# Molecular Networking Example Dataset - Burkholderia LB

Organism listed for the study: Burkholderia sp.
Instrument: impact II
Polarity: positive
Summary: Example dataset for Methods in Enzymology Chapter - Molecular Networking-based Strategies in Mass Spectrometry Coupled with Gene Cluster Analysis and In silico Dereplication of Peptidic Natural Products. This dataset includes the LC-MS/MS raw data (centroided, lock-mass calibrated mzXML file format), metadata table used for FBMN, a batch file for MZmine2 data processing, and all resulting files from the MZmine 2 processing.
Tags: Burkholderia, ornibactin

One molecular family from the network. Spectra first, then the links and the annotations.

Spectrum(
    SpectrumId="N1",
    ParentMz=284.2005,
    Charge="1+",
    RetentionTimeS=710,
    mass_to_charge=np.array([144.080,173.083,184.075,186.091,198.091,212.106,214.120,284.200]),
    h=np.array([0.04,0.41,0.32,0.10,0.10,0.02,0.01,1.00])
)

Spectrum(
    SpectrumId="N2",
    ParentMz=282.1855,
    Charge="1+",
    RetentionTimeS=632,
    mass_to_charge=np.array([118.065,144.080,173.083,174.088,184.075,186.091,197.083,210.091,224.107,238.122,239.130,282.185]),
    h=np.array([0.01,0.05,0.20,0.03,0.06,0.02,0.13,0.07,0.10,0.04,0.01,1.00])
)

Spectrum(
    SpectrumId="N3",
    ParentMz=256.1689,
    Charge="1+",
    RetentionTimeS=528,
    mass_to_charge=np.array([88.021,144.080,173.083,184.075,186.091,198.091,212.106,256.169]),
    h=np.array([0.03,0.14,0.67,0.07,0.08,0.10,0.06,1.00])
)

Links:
N3 to N1: +28.032, +C2H4
N3 to N2: +26.017, +C2H2

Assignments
N3: [M+H]+ of C17H21NO. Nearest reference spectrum 2-(2-Heptenyl)-3-methyl-4-quinolinol, CCCCC=CCc1[nH]c2ccccc2c(=O)c1C; the fit is partial, so an isomer is as likely. Belongs to Organoheterocyclic compounds > Quinolines and derivatives.
N1: N3 +C2H4, so C19H25NO as [M+H]+; structure inferred from the neighbour only.
N2: Propagated from N3 (+C2H2): C19H23NO as [M+H]+. Likely change: C2H2 more (two carbons and a double bond).
